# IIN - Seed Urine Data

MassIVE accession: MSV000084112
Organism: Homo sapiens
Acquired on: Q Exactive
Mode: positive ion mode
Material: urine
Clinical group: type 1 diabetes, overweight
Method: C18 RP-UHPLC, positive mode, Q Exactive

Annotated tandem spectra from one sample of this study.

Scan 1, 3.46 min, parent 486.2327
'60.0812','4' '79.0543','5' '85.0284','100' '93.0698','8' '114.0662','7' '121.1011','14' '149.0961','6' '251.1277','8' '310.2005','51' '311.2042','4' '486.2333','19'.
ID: Likely formula C23H35NO10 ([M+H]+, ion C23H36NO10+). Likely class: Fatty Acyls.
Annotated peaks: 486.2333 precursor; 310.2005 C17H28NO4+; 251.1277 C14H19O4+; 149.0961 C10H13O+; 121.1011 C9H13+; 93.0698 C7H9+; 85.0284 C4H5O2+; 79.0543 C6H7+

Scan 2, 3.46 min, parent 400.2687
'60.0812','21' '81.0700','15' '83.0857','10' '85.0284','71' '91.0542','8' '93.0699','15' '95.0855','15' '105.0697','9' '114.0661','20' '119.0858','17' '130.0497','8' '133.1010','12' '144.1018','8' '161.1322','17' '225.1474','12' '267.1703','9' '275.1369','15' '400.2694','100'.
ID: Lipid: CAR 14:2;O2 (C21H37NO6, [M+H]+).
Annotated peaks: 400.2694 precursor; 225.1474 C13H21O3+; 161.1322 C12H17+; 144.1018 C7H14NO2+; 133.1010 C10H13+; 130.0497 C5H8NO3+; 119.0858 C9H11+; 105.0697 C8H9+; 95.0855 C7H11+; 93.0699 C7H9+; 91.0542 C7H7+; 85.0284 C4H5O2+; 83.0857 C6H11+; 81.0700 C6H9+; 60.0812 C3H10N+

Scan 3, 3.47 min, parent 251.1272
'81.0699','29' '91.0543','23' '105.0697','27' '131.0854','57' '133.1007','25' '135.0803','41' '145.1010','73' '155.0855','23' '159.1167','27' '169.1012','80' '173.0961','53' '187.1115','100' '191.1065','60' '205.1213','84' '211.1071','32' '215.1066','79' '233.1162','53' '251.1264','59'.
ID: Composition C14H19O4+; not identified further.
Annotated peaks: 251.1264 precursor; 233.1162 C14H17O3+ loss of H2O; 215.1066 C14H15O2+ loss of 2 H2O; 205.1213 C13H17O2+ loss of CH2O2; 191.1065 C12H15O2+ loss of C2H4O2; 187.1115 C13H15O+ loss of CH2O2 + H2O; 173.0961 C12H13O+ loss of C2H6O3; 169.1012 C13H13+ loss of CH6O4; 159.1167 C12H15+ loss of C2H4O4; 155.0855 C12H11+ loss of C2H8O4; 145.1010 C11H13+; 135.0803 C9H11O+; 133.1007 C10H13+; 131.0854 C10H11+; 105.0697 C8H9+; 91.0543 C7H7+; 81.0699 C6H9+

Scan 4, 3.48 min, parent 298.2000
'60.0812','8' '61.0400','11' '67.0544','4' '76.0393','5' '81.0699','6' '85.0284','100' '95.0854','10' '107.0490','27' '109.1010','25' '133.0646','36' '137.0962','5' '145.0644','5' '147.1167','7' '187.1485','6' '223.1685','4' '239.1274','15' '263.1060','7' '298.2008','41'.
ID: Level 3: CAR 9:2 | C16H27NO4 | [M+H]+.
Annotated peaks: 298.2008 precursor; 239.1274 C13H19O4+ loss of C3H9N; 223.1685 C14H23O2+ loss of C2H5NO2; 187.1485 C14H19+; 147.1167 C11H15+; 145.0644 C10H9O+; 137.0962 C9H13O+; 133.0646 C9H9O+; 109.1010 C8H13+; 107.0490 C7H7O+; 95.0854 C7H11+; 85.0284 C4H5O2+; 81.0699 C6H9+; 76.0393 C2H6NO2+; 67.0544 C5H7+; 60.0812 C3H10N+

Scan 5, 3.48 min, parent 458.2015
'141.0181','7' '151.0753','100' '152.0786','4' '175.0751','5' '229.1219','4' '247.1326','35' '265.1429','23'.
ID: Likely formula C21H28O10 ([M+NH4]+, ion C21H32NO10+). Likely class: Organooxygen compounds.
Annotated peaks: 265.1429 C15H21O4+; 247.1326 C15H19O3+; 175.0751 C11H11O2+; 151.0753 C9H11O2+; 141.0181 C6H5O4+
Structure candidates for C21H28O10 [M+NH4]+, most likely first: gamma-CEHC glucuronide, Cc1c(OC2OC(C(=O)O)C(O)C(O)C2O)cc2c(c1C)OC(C)(CCC(=O)O)CC2 0.45; not listed 0.55
